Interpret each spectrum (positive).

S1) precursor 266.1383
strong (>30%): 85.0284 [C4H5O2+ acylcarnitine marker] 266.1384 [C14H20NO4+ (precursor)] 207.0650 [C11H11O4+ from *CC(CC(=O)O)OC(=O)c1ccccc1]
medium (5-30%): 105.0334 [C7H5O+ benzoyl] 60.0810 [C3H10N+ protonated trimethylamine]
weak (<5%): 144.1019 [C7H14NO2+] 123.0441 [C7H7O2+ from *OC(=O)c1ccccc1]
Call: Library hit: Benzoyl-carnitine; C14H20NO4; [M]+; C(CC(=O)O)(C[N+](C)(C)C)OC(=O)c1ccccc1. Retention 9.0 min.

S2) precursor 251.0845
strong (>30%): 234.0582 [C12H12NO2S+ (NH3 lost)]
medium (5-30%): 251.0874 [C12H15N2O2S+ (precursor)] 219.0348 [C11H9NO2S+•] 216.0478 [C12H10NOS+ (H2O + NH3 lost)] 192.0475 [C10H10NOS+ (C2H5NO lost)]
weak (<5%): 157.0765 85.0285 143.0732 233.1157 205.0806 190.0688 205.1224 233.0442 191.1073 169.0522 223.0743 158.0832 130.0654 91.0544 233.0943 201.0243 173.0289 191.0696 121.0650 58.0658
Call: Composition C12H15N2O2S+; not identified further. (p = 1.00). Retention 9.1 min.
Chance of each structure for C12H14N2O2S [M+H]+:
  0.12 2-amino-3-(5-methylsulfanyl-1H-indol-3-yl)propanoic acid, CSc1ccc2[nH]cc(CC(N)C(=O)O)c2c1
  0.88 other

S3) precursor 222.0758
strong (>30%): 147.0439 [C9H7O2+ (C2H5NO2 lost)]
medium (5-30%): 222.0750 [C11H12NO4+ (precursor)] 176.0899 204.0655 [C11H10NO3+ (H2O lost)] 176.0703 [C10H10NO2+ (CH2O2 lost)]
weak (<5%): 204.1020 136.0393 181.0730 177.1277 148.0752 74.0922 202.0307 55.0705 114.0066
Call: Composition C11H12NO4+; not identified further. Likely class: Carboxylic acids and derivatives. (p = 1.00). Retention 9.0 min.

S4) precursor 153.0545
strong (>30%): 153.0545 [C8H9O3+ (precursor)]
medium (5-30%): 135.0440 [C8H7O2+ (H2O lost)] 125.0597 [C7H9O2+ (CO lost)] 107.0490 [C7H7O+ (CH2O2 lost)] 125.0233 [C6H5O3+ (C2H4 lost)] 107.0854 93.0698 111.0440 [C6H7O2+ (C2H2O lost)] 135.0803 79.0543 [C6H7+ (C2H2O3 lost)]
weak (<5%): 61.0286 [C2H5O2+ (C6H4O lost)] 125.0707 81.0699 [C6H9+ (C2O3 lost)] 109.0758 97.0649 [C6H9O+ (C2O2 lost)] 111.9684 109.1011 109.0647 [C7H9O+ (CO2 lost)] 136.0390 55.0182 [C3H3O+ (C5H6O2 lost)] 145.0395 111.0803 110.0600 83.0490 [C5H7O+ (C3H2O2 lost)] 95.0853 125.0961 129.9786 95.0492 [C6H7O+ (C2H2O2 lost)]
Call: Composition C8H9O3+; not identified further. (p = 1.00). Retention 9.0 min.

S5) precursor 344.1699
strong (>30%): 344.1701 [C16H26NO7+ (precursor)] 144.0655 [C6H10NO3+] 298.1649 [C15H24NO5+ (CH2O2 lost)]
medium (5-30%): 88.0392 [C3H6NO2+] 280.1538 [C15H22NO4+ (CH2O2 + H2O lost)] 262.1436 [C15H20NO3+ (CH6O4 lost)] 326.1593 [C16H24NO6+ (H2O lost)]
weak (<5%): 157.0495 [C7H9O4+] 221.1170 [C13H17O3+] 168.1010 [C9H14NO2+] 181.1334 239.1275 [C13H19O4+] 257.1384 [C13H21O5+ (C3H5NO2 lost)] 216.1376 [C14H18NO+] 277.1075 [C15H17O5+ (CH9NO2 lost)] 244.1326 123.0803 298.1989 85.0283 60.0810 152.0314 92.0791 141.0914 295.1166 95.0858 215.1222 86.0967 203.1057
Call: Composition C16H26NO7+; not identified further. (p = 1.00). Retention 9.0 min.

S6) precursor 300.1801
strong (>30%): 300.1804 [C15H26NO5+ (precursor)]
medium (5-30%): 85.0284 [C4H5O2+] 97.0648 [C6H9O+] 223.0963 [C12H15O4+ (C3H11NO lost)] 139.0753 [C8H11O2+] 60.0810 [C3H10N+] 93.0698 [C7H9+] 69.0699 [C5H9+] 241.1065 [C12H17O5+ (C3H9N lost)]
weak (<5%): 232.1179 [C10H18NO5+ (C5H8 lost)] 121.0649 [C8H9O+] 173.0446 [C7H9O5+] 157.0861 [C8H13O3+] 144.1019 [C7H14NO2+] 111.0806 [C7H11O+] 79.0542 [C6H7+] 95.0491 [C6H7O+] 145.0495 [C6H9O4+] 236.1648 295.0602 277.0490 264.1588 92.0804
Call: CAR 8:2;O, C15H25NO5, [M+H]+; acylcarnitine by its class-specific fragments. Retention 9.1 min.

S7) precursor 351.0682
strong (>30%): 175.0365 [C8H8NaO3+] 351.0683 [C14H16NaO9+ (precursor)] 199.0214 [C6H8NaO6+]
medium (5-30%): 177.0544 [C10H9O3+] 181.0109 [C6H6NaO5+]
weak (<5%): 266.8105 269.7497 199.8759 135.1446 285.9914
Call: Ion C14H16NaO9+, likely [M+Na]+ of C14H16O9; structure open. (p = 0.99). Retention 9.0 min.
Chance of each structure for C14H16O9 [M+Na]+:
  0.05 O=C(O)Cc1cccc(OC2OC(C(=O)O)C(O)C(O)C2O)c1
  0.05 CC(=O)c1ccc(OC2OC(C(=O)O)C(O)C(O)C2O)cc1O
  0.04 O=C(O)Cc1ccc(OC2OC(C(=O)O)C(O)C(O)C2O)cc1
  0.86 other

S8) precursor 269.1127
strong (>30%): 130.0499 [C5H8NO3+] 123.0440 [C7H7O2+] 95.0491 [C6H7O+] 140.0706 [C7H10NO2+]
medium (5-30%): 84.0444 [C4H6NO+] 129.0658 [C5H9N2O2+] 147.0764 [C5H11N2O3+] 252.0865 [C12H14NO5+ (NH3 lost)] 206.0809 223.1443 101.0709 [C4H9N2O+]
weak (<5%): 181.1334 164.1070 269.1163 [C12H17N2O5+ (precursor)] 223.1084 [C11H15N2O3+ (CH2O2 lost)] 224.0911 [C11H14NO4+ (CH3NO lost)] 126.0914 251.1033 83.0603 [C4H7N2+] 84.0808 227.1386 202.0454 178.0859 189.0529 233.1179 210.0732 251.1390
Call: Level 3: related to the [M+H]+ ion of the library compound, CC=CC=CC(=O)NC(CCC(N)=O)C(=O)O, with +CO (+27.9949 Da). So [M+H]+ of C12H16N2O5. The scaffold is a hypothesis. Retention 9.0 min.

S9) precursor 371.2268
strong (>30%): 89.0597 [C4H9O2+] 133.0859 [C6H13O3+]
medium (5-30%): 177.1122 [C8H17O4+] 371.2271 [C16H35O9+ (precursor)]
weak (<5%): 87.0441 107.0703 139.0391 221.1381 327.2013 283.1750 131.0705 73.0648 177.0540 195.0650 195.1497
Call: Composition C16H35O9+; not identified further. Likely class: Organooxygen compounds. (p = 0.99). Retention 8.9 min.

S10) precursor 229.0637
strong (>30%): 229.0640 [C9H13N2O3S+ (precursor)] 212.0373 [C9H10NO3S+ (NH3 lost)]
medium (5-30%): 186.0582 [C8H12NO2S+ (HNCO lost)]
weak (<5%): 125.0710 [C6H9N2O+] 82.0651 [C5H8N+] 133.1012 132.0114 [C4H6NO2S+ (C5H7NO lost)] 193.1228 151.1117 98.0601 183.0918 184.0428 211.1324 108.0443 183.0591 155.0697 151.0749 131.0161 75.9401 169.0320 175.1108 175.2081
Call: Composition C9H13N2O3S+; not identified further. Likely class: Carboxylic acids and derivatives. (p = 0.99). Retention 9.0 min.

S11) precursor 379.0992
strong (>30%): 199.0211 [C6H8NaO6+] 203.0677 [C10H12NaO3+]
medium (5-30%): 379.1011 [C16H20NaO9+ (precursor)] 181.0108 [C6H6NaO5+]
weak (<5%): 343.1295 335.1586 124.0755 201.1237 203.1188 142.0868 317.1489 221.0782 202.1259 160.8982 324.3250 140.0128 182.0527 209.8933
Call: Ion C16H20NaO9+, likely [M+Na]+ of C16H20O9; structure open. (p = 0.99). Retention 9.0 min.

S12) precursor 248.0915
strong (>30%): 130.0498 [C5H8NO3+]
medium (5-30%): 84.0443 [C4H6NO+] 102.0549 [C4H8NO2+] 91.0542 [C7H7+] 137.0792
weak (<5%): 136.0757 [C8H10NO+] 220.0967 85.0476 92.0574 129.0657
Call: Composition C13H14NO4+; not identified further. Likely class: Carboxylic acids and derivatives. (p = 1.00). Retention 9.1 min.

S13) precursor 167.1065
strong (>30%): 167.1065 [C10H15O2+ (precursor)] 121.1011 [C9H13+ (CH2O2 lost)] 149.0961 [C10H13O+ (H2O lost)] 107.0855 [C8H11+ (C2H4O2 lost)]
medium (5-30%): 93.0698 [C7H9+ (C3H6O2 lost)] 111.0440 [C6H7O2+ (C4H8 lost)] 139.0754 [C8H11O2+ (C2H4 lost)] 79.0542 [C6H7+ (C4H8O2 lost)] 125.0596 [C7H9O2+ (C3H6 lost)] 81.0699 [C6H9+ (C4H6O2 lost)] 67.0543 [C5H7+] 111.0803 [C7H11O+ (C3H4O lost)] 149.0596 121.0649 [C8H9O+ (C2H6O lost)] 105.0699 [C8H9+ (C2H6O2 lost)] 95.0855 [C7H11+ (C3H4O2 lost)] 83.0492 [C5H7O+ (C5H8O lost)]
weak (<5%): 97.0647 [C6H9O+ (C4H6O lost)] 124.0507 123.0805 [C8H11O+ (C2H4O lost)] 139.1116 [C9H15O+ (CO lost)] 57.0338 [C3H5O+] 131.0853 [C10H11+ (2 H2O lost)] 142.0611 84.9596 95.0491 [C6H7O+ (C4H8O lost)] 123.1167 [C9H15+ (CO2 lost)] 91.0541 [C7H7+ (C3H8O2 lost)]
Call: Ion C10H15O2+, likely [M+H]+ of C10H14O2; structure open. (p = 0.78). Retention 9.0 min.

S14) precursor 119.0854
strong (>30%): 91.0541 [C7H7+ (C2H4 lost)] 119.0851 [C9H11+ (precursor)]
weak (<5%): 117.0697 65.0388 96.0522
Call: Composition C9H11+; not identified further. (p = 1.00). Retention 9.0 min.

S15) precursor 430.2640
strong (>30%): 103.0389 [C4H7O3+] 133.0859 [C6H13O3+] 89.0596 [C4H9O2+] 385.2063 [C16H33O10+ (C2H7N lost)]
medium (5-30%): 177.1120 [C8H17O4+] 430.2684 [C18H40NO10+ (precursor)] 147.0650 [C6H11O4+] 131.0703 [C6H11O3+] 87.0440 [C4H7O2+] 235.1174 [C10H19O6+] 175.0964 [C8H15O4+] 191.0914 [C8H15O5+] 207.1223 [C9H19O5+] 163.0962 [C7H15O4+] 339.2011 [C15H31O8+ (C3H9NO2 lost)] 273.1836 221.1378 [C10H21O5+]
weak (<5%): 367.1950 [C16H31O9+ (C2H9NO lost)] 148.0425 279.1438 283.1739 107.0703 121.0858 103.0754 254.1404 251.1486 341.1800 59.0494
Call: Ion C18H40NO10+, likely [M+NH4]+ of C18H36O10; structure open. (p = 0.94). Retention 9.0 min.
Chance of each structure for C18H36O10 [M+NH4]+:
  0.35 CCOC(=O)COCCOCCOCCOCCOCCOCCOCCO
  0.13 COC(=O)CCOCCOCCOCCOCCOCCOCCOCCO
  0.52 other

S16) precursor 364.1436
strong (>30%): 233.1070 [C16H13N2+] 247.0862 [C16H11N2O+] 232.0992 [C16H12N2+•]
medium (5-30%): 364.1428 [C24H18N3O+ (precursor)] 132.0445 [C8H6NO+] 271.0864 [C18H11N2O+ (C6H7N lost)]
weak (<5%): 188.0708 232.0755 347.1365 247.0594 247.1128 92.0786
Call: Ion C24H18N3O+, likely [M+H]+ of C24H17N3O; structure open. (p = 0.99). Retention 8.9 min.

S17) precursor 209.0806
strong (>30%): 149.0597 [C9H9O2+ (C2H4O2 lost)] 167.0702 [C9H11O3+ (C2H2O lost)]
medium (5-30%): 131.0492 [C9H7O+ (C2H6O3 lost)] 123.0439 [C7H7O2+ (C4H6O2 lost)] 191.0683 147.0441 [C9H7O2+ (C2H6O2 lost)] 209.0787 [C11H13O4+ (precursor)] 191.1057 163.0749 [C10H11O2+ (CH2O2 lost)] 147.0912
weak (<5%): 167.1428 163.0388 145.0647 149.0956 95.0492 191.0831 99.0441 83.0491 151.1117 71.0492 163.1116 103.0542 165.0547 117.0697 121.1013 181.0859 177.0545 67.0544
Call: Composition C11H13O4+; not identified further. May be an in-source fragment. (p = 1.00). Retention 9.0 min.

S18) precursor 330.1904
strong (>30%): 330.1911 [C16H28NO6+ (precursor)] 151.0753 [C9H11O2+]
medium (5-30%): 85.0283 [C4H5O2+] 123.0804 [C8H11O+] 60.0810 [C3H10N+] 253.1070 [C13H17O5+ (C3H11NO lost)] 169.0859 [C9H13O3+]
weak (<5%): 225.1120 [C12H17O4+] 144.1019 [C7H14NO2+] 271.1173 [C13H19O6+ (C3H9N lost)] 105.0700 [C8H9+] 95.0855 [C7H11+] 253.1432 [C14H21O4+ (C2H7NO2 lost)] 141.0910 [C8H13O2+] 123.1166 187.0965 133.0645 81.0697 169.1222 127.0753 79.0543 167.1177
Call: acylcarnitine; CAR 9:2;O2; C16H27NO6; [M+H]+. Retention 9.0 min.

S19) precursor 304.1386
strong (>30%): 130.0499 [C5H8NO3+] 84.0443 [C4H6NO+] 102.0549 [C4H8NO2+] 175.0963 [C8H15O4+] 148.0604 [C5H10NO4+] 197.0805 [C10H13O4+]
medium (5-30%): 240.1224 [C12H18NO4+ (CH2O2 + H2O lost)] 186.0192 286.1293 [C13H20NO6+ (H2O lost)] 83.0855 [C6H11+] 258.1338 [C12H20NO5+ (CH2O2 lost)] 156.1018 [C8H14NO2+] 143.0703 [C7H11O3+] 183.1016 [C10H15O3+] 157.0859 [C8H13O3+] 111.0803 [C7H11O+] 85.0283 [C4H5O2+] 165.0912 [C10H13O2+] 153.0909 [C9H13O2+] 83.9526
Call: Ion C13H22NO7+, likely [M+H]+ of C13H21NO7; structure open. Likely class: Carboxylic acids and derivatives. (p = 0.99). Retention 9.0 min.
Chance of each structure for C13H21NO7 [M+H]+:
  0.18 O=C(O)CCCCCCC(=O)NC(CCC(=O)O)C(=O)O (in silico)
  0.82 other

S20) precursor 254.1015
strong (>30%): 208.0967 [C11H14NO3+ (CH2O2 lost)] 180.1017 [C10H14NO2+ (C2H2O3 lost)] 236.0914 [C12H14NO4+ (H2O lost)]
medium (5-30%): 254.1002 [C12H16NO5+ (precursor)] 166.0862 [C9H12NO2+ (C3H4O3 lost)] 164.1070 [C10H14NO+ (C2H2O4 lost)] 162.0911 [C10H12NO+ (C2H4O4 lost)] 178.0857 [C10H12NO2+ (C2H4O3 lost)] 94.0651 [C6H8N+] 146.0964 [C10H12N+] 120.0806 [C8H10N+] 150.0912 [C9H12NO+] 122.0598 [C7H8NO+] 108.0443 [C6H6NO+] 212.0916 [C10H14NO4+ (C2H2O lost)] 195.0655 [C10H11O4+ (C2H5NO lost)] 134.0964 [C9H12N+] 80.0495 [C5H6N+] 81.0336 [C5H5O+] 190.0857 [C11H12NO2+ (CH2O2 + H2O lost)] 132.0807 [C9H10N+] 122.0964 [C8H12N+] 236.1290
weak (<5%): 194.0807 [C10H12NO3+ (C2H4O2 lost)] 101.0600 [C5H9O2+] 218.0801 [C12H12NO3+ (2 H2O lost)] 136.1123 [C9H14N+] 148.0756 [C9H10NO+]
Call: Ion C12H16NO5+, likely [M+H]+ of C12H15NO5; structure open. (p = 0.91). Retention 9.0 min.
Chance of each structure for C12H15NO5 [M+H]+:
  0.07 O=Cc1ccc(CO)n1CCCCC(=O)C(=O)O (in silico)
  0.04 2-(2-formylpyrrol-1-yl)heptanedioic acid, O=Cc1cccn1C(CCCCC(=O)O)C(=O)O
  0.89 other

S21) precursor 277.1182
strong (>30%): 120.0807 [C8H10N+] 231.1127 [C13H15N2O2+ (CH2O2 lost)] 259.1082 [C14H15N2O3+ (H2O lost)]
medium (5-30%): 172.0968 [C8H14NO3+] 84.0441 [C4H6NO+] 130.0863 [C6H12NO2+] 186.0913 [C12H12NO+ (C2H5NO3 lost)] 126.0911 [C7H12NO+] 277.1173 [C14H17N2O4+ (precursor)] 84.0810 [C5H10N+] 182.0898 166.0865 [C9H12NO2+] 172.0802 235.1691 260.1023 200.0990
weak (<5%): 164.0791 208.0443 241.1218 259.0630 259.1339 199.1102 63.9769
Call: Ion C14H17N2O4+, likely [M+H]+ of C14H16N2O4; structure open. Likely class: Carboxylic acids and derivatives. (p = 0.93). Retention 8.9 min.
Chance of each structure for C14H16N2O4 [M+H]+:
  0.16 3-(5-benzyl-3,6-dioxopiperazin-2-yl)propanoic acid, O=C(O)CCC1NC(=O)C(Cc2ccccc2)NC1=O
  0.84 other

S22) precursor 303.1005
strong (>30%): 261.0902 [C10H17N2O4S+ (C2H2O lost)] 172.0426 [C7H10NO2S+] 215.0847 [C9H15N2O2S+ (C3H4O3 lost)] 257.0954 [C11H17N2O3S+ (CH2O2 lost)] 197.0742 [C9H13N2OS+] 130.0498 [C5H8NO3+] 244.0636 [C10H14NO4S+ (C2H5NO lost)]
medium (5-30%): 198.0584 [C9H12NO2S+] 84.0444 [C4H6NO+] 88.0392 [C3H6NO2+] 303.1022 [C12H19N2O5S+ (precursor)] 118.0319 [C4H8NOS+] 140.0706 [C7H10NO2+] 142.0941 285.0899 [C12H17N2O4S+ (H2O lost)] 170.0632 [C8H12NOS+] 275.0917
weak (<5%): 141.0908 [C8H13O2+] 69.0701 76.0214 112.0392 180.0479 85.0281 122.0272 257.1230 261.1194 261.0613 285.1202
Call: Ion C12H19N2O5S+, likely [M+H]+ of C12H18N2O5S; structure open. Likely class: Carboxylic acids and derivatives. (p = 0.85). Retention 9.1 min.

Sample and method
Organism or sample type: Homo sapiens
Sample metadata: material: urine; treatment: smokers; method: LC-MS/MS positive, data-dependent MS2 setting IE0
Title: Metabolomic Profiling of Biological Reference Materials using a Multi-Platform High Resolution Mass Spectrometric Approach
